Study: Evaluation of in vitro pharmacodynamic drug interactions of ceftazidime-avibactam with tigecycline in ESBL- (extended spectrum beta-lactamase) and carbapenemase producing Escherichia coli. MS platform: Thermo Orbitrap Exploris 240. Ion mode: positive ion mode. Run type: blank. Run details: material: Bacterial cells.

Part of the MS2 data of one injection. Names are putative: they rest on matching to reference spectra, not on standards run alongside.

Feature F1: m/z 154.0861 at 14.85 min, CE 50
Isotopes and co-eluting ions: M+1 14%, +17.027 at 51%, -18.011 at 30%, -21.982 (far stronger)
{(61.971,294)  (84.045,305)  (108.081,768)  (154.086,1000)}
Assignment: The ion is C8H12NO2+. Confidence 0.99.
Fragment ions: m/z 84.045 C4H6NO+ (C4H6O lost); m/z 108.081 C7H10N+ (CH2O2 lost); m/z 154.086 C8H12NO2+ (precursor)

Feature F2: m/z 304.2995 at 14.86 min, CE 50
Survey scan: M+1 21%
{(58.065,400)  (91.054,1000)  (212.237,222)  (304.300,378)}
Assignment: [M]+ of C21H38N: Benzododecinium, CCCCCCCCCCCC[N+](C)(C)Cc1ccccc1, or an isomer much like it. Likely class: Benzene and substituted derivatives. Confidence 0.97.
Fragment ions: m/z 58.065 C3H8N+; m/z 91.054 C7H7+; m/z 212.237 C14H30N+ (C7H8 lost); m/z 304.300 C21H38N+ (precursor)
Ranked candidates for C21H38N [M]+: 0.97 Benzododecinium, CCCCCCCCCCCC[N+](C)(C)Cc1ccccc1; 0.03 not listed

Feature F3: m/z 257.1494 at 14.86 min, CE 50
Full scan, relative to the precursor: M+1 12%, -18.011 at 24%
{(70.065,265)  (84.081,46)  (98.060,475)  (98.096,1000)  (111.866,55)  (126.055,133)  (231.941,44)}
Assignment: Likely formula C12H20N2O4 ([M+H]+, ion C12H21N2O4+). Likely class: Carboxylic acids and derivatives. Confidence 0.76.
Fragment ions: m/z 70.065 C4H8N+ (C8H13NO4 lost); m/z 84.081 C5H10N+ (C7H11NO4 lost); m/z 98.060 C5H8NO+ (C7H13NO3 lost); m/z 98.096 C6H12N+ (C6H9NO4 lost); m/z 126.055 C6H8NO2+ (C6H13NO2 lost)
Ranked candidates for C12H20N2O4 [M+H]+: 0.10 CCC(C)C(NC(=O)CN1CCCC1=O)C(=O)O; 0.06 CC(C)CC(NC(=O)C1CCCN1C=O)C(=O)O (in silico); 0.05 CCC(C)C(NC(=O)C1CCCN1C=O)C(=O)O (in silico); 0.03 CC(C)CC(NC(=O)CN1CCCC1=O)C(=O)O; 0.76 not listed

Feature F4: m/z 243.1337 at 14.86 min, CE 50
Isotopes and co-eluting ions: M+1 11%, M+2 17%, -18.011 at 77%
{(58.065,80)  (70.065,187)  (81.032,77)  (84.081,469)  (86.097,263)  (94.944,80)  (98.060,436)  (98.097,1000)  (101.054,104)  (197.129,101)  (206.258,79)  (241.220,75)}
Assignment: The ion is C11H19N2O4+. Confidence 0.99.
Fragment ions: m/z 58.065 C3H8N+ (C8H11NO4 lost); m/z 70.065 C4H8N+ (C7H11NO4 lost); m/z 84.081 C5H10N+ (C6H9NO4 lost); m/z 86.097 C5H12N+ (C6H7NO4 lost); m/z 98.060 C5H8NO+ (C6H11NO3 lost); m/z 98.097 C6H12N+ (C5H7NO4 lost); m/z 197.129 C10H17N2O2+ (CH2O2 lost)

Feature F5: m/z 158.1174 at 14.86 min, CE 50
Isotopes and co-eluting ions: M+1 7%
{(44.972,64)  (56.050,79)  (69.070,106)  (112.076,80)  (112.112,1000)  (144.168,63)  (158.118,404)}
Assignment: Likely formula C8H15NO2 ([M+H]+, ion C8H16NO2+). Likely class: Carboxylic acids and derivatives. Confidence 0.82.
Fragment ions: m/z 56.050 C3H6N+ (C5H10O2 lost); m/z 69.070 C5H9+ (C3H7NO2 lost); m/z 112.076 C6H10NO+ (C2H6O lost); m/z 112.112 C7H14N+ (CH2O2 lost); m/z 158.118 C8H16NO2+ (precursor)
Ranked candidates for C8H15NO2 [M+H]+: 0.18 2-(ethenylamino)-4-methylpentanoic acid, C=CNC(CC(C)C)C(=O)O; 0.09 2-methyl-4-(2-methylpropyl)-1,3-oxazolidin-5-one, CC(C)CC1NC(C)OC1=O; 0.06 2-(pentylideneamino)propanoic acid, CCCCC=NC(C)C(=O)O; 0.05 C=CNC(C(=O)O)C(C)CC (in silico); 0.62 not listed

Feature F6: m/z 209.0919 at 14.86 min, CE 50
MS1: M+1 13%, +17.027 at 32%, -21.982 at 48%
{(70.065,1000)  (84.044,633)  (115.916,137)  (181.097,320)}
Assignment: The ion is C10H13N2O3+. Likely class: Carboxylic acids and derivatives. Confidence 1.00.
Fragment ions: m/z 70.065 C4H8N+ (C6H5NO3 lost); m/z 84.044 C4H6NO+ (C6H7NO2 lost); m/z 181.097 C9H13N2O2+ (CO lost)
Ranked candidates: 0.21 1,7-diazatricyclo[7.3.0.03,7]dodecane-2,6,8-trione, O=C1C2CCC(=O)N2C(=O)C2CCCN12 as [M+H]+; 0.10 Cyclo(Pro-Glu), O=C(O)CCC1NC(=O)C2CCCN2C1=O as [M+H-H2O]+; 0.06 PyroGlu-Pro, O=C1CCC(C(=O)N2CCCC2C(=O)O)N1 as [M+H-H2O]+; 0.63 not listed

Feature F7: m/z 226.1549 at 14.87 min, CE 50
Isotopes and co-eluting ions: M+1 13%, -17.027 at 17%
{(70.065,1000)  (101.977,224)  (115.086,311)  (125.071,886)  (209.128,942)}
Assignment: The ion is C11H20N3O2+. Likely class: Carboxylic acids and derivatives. Confidence 0.91.
Fragment ions: m/z 70.065 C4H8N+ (C7H12N2O2 lost); m/z 115.086 C5H11N2O+ (C6H9NO lost); m/z 125.071 C6H9N2O+ (C5H11NO lost); m/z 209.128 C11H17N2O2+ (NH3 lost)

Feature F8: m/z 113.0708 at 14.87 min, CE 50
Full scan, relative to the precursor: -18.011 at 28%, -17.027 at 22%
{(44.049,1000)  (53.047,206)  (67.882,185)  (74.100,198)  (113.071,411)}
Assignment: The ion is C5H9N2O+. Confidence 0.96.
Fragment ions: m/z 44.049 C2H6N+ (C3H3NO lost); m/z 113.071 C5H9N2O+ (precursor)

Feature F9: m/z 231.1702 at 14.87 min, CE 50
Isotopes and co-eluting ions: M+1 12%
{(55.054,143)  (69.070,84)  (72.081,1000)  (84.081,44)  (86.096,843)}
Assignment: Level 3: C11H22N2O3 | [M+H]+ | ValylIsoleucine or isomer | CCC(C)C(NC(=O)C(N)C(C)C)C(=O)O.
Fragment ions: m/z 55.054 C4H7+ (C7H16N2O3 lost); m/z 72.081 C4H10N+ (C7H13NO3 lost); m/z 84.081 C5H10N+ (C6H13NO3 lost); m/z 86.096 C5H12N+ (C6H11NO3 lost)

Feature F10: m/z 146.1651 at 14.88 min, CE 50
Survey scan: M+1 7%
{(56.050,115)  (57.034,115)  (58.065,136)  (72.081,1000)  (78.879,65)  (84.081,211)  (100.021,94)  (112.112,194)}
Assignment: spermidine, NCCCCNCCCN; C7H19N3, [M+H]+. No standard was run. Likely class: Organonitrogen compounds. Confidence 0.91.
Fragment ions: m/z 56.050 C3H6N+ (C4H14N2 lost); m/z 58.065 C3H8N+ (C4H12N2 lost); m/z 72.081 C4H10N+ (C3H10N2 lost)
Ranked candidates for C7H19N3 [M+H]+: 0.91 spermidine, NCCCCNCCCN; 0.09 not listed

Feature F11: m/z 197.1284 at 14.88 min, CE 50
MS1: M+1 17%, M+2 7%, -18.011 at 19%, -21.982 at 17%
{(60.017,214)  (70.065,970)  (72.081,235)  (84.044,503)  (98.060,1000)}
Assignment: The ion is C10H17N2O2+. Confidence 0.92.
Fragment ions: m/z 70.065 C4H8N+ (C6H9NO2 lost); m/z 72.081 C4H10N+ (C6H7NO2 lost); m/z 84.044 C4H6NO+ (C6H11NO lost); m/z 98.060 C5H8NO+ (C5H9NO lost)

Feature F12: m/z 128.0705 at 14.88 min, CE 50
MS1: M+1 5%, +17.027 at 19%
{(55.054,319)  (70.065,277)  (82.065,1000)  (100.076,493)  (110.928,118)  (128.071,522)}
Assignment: Likely formula C6H9NO2 ([M+H]+, ion C6H10NO2+). Confidence 0.77.
Fragment ions: m/z 55.054 C4H7+ (C2H3NO2 lost); m/z 70.065 C4H8N+ (C2H2O2 lost); m/z 82.065 C5H8N+ (CH2O2 lost); m/z 100.076 C5H10NO+ (CO lost); m/z 128.071 C6H10NO2+ (precursor)

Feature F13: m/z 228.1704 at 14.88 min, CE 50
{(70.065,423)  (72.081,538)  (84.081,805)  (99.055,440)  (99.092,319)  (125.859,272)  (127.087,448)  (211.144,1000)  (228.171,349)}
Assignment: The ion is C11H22N3O2+. Confidence 0.97.
Fragment ions: m/z 70.065 C4H8N+ (C7H14N2O2 lost); m/z 72.081 C4H10N+ (C7H12N2O2 lost); m/z 84.081 C5H10N+ (C6H12N2O2 lost); m/z 99.055 C4H7N2O+ (C7H15NO lost); m/z 99.092 C5H11N2+ (C6H11NO2 lost); m/z 127.087 C6H11N2O+ (C5H11NO lost); m/z 211.144 C11H19N2O2+ (NH3 lost); m/z 228.171 C11H22N3O2+ (precursor)

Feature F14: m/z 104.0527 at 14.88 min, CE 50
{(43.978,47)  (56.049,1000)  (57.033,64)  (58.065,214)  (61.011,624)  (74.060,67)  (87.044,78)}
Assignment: Likely formula C4H9NS ([M+H]+, ion C4H10NS+). Confidence 0.93.
Fragment ions: m/z 56.049 C3H6N+ (CH4S lost); m/z 58.065 C3H8N+ (CH2S lost); m/z 61.011 C2H5S+ (C2H5N lost)
Ranked candidates for C4H9NS [M+H]+: 0.17 CSCCC=N (in silico); 0.10 1-(methylsulfanylmethyl)aziridine, CSCN1CC1; 0.05 N-(methylsulfanylmethyl)ethenamine, C=CNCSC; 0.68 not listed

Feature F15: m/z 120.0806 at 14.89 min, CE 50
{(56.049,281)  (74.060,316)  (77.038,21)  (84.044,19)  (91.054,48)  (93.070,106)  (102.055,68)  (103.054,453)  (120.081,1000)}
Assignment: The ion is C8H10N+. May be an in-source fragment. Confidence 1.00.
Fragment ions: m/z 56.049 C3H6N+ (C5H4 lost); m/z 77.038 C6H5+ (C2H5N lost); m/z 91.054 C7H7+ (CH3N lost); m/z 93.070 C7H9+ (HCN lost); m/z 103.054 C8H7+ (NH3 lost); m/z 120.081 C8H10N+ (precursor)

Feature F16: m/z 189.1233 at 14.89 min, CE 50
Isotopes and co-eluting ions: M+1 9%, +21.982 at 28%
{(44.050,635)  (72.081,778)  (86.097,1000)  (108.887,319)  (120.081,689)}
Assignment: The ion is C8H17N2O3+. Likely class: Carboxylic acids and derivatives. Confidence 0.98.
Fragment ions: m/z 44.050 C2H6N+ (C6H11NO3 lost); m/z 72.081 C4H10N+ (C4H7NO3 lost); m/z 86.097 C5H12N+ (C3H5NO3 lost)

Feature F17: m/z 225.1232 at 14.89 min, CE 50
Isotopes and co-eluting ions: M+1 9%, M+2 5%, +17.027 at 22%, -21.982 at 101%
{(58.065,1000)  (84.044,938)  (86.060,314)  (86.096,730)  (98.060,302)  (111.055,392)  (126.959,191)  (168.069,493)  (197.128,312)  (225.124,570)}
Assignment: The ion is C11H17N2O3+. Confidence 0.99.
Fragment ions: m/z 58.065 C3H8N+ (C8H9NO3 lost); m/z 84.044 C4H6NO+ (C7H11NO2 lost); m/z 86.060 C4H8NO+ (C7H9NO2 lost); m/z 86.096 C5H12N+ (C6H5NO3 lost); m/z 98.060 C5H8NO+ (C6H9NO2 lost); m/z 111.055 C5H7N2O+ (C6H10O2 lost); m/z 197.128 C10H17N2O2+ (CO lost); m/z 225.124 C11H17N2O3+ (precursor)

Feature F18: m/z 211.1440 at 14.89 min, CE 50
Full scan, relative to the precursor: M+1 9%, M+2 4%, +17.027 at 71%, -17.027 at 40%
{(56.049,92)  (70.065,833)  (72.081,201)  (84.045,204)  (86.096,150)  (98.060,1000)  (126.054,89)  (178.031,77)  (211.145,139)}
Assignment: The ion is C11H19N2O2+. Confidence 1.00.
Fragment ions: m/z 56.049 C3H6N+ (C8H13NO2 lost); m/z 70.065 C4H8N+ (C7H11NO2 lost); m/z 72.081 C4H10N+ (C7H9NO2 lost); m/z 84.045 C4H6NO+ (C7H13NO lost); m/z 86.096 C5H12N+ (C6H7NO2 lost); m/z 98.060 C5H8NO+ (C6H11NO lost); m/z 126.054 C6H8NO2+ (C5H11N lost); m/z 211.145 C11H19N2O2+ (precursor)

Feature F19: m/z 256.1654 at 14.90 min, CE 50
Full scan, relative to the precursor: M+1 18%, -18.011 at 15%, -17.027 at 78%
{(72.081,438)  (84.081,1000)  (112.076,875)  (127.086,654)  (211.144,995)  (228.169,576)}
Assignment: Ion formula probably C12H22N3O3+. Confidence 0.68.
Fragment ions: m/z 72.081 C4H10N+ (C8H12N2O3 lost); m/z 84.081 C5H10N+ (C7H12N2O3 lost); m/z 112.076 C6H10NO+ (C6H12N2O2 lost); m/z 127.086 C6H11N2O+ (C6H11NO2 lost); m/z 211.144 C11H19N2O2+ (CH3NO lost)

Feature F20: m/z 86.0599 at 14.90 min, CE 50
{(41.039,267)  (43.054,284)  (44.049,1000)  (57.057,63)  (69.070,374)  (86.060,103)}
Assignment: Likely formula C4H7NO ([M+H]+, ion C4H8NO+). Confidence 0.90.
Fragment ions: m/z 41.039 C3H5+ (CH3NO lost); m/z 43.054 C3H7+ (HNCO lost); m/z 44.049 C2H6N+ (C2H2O lost); m/z 86.060 C4H8NO+ (precursor)
Ranked candidates for C4H7NO [M+H]+: 0.10 pyrrolidin-3-one, O=C1CCNC1; 0.03 2-methylazetidin-3-one, CC1NCC1=O; 0.87 not listed
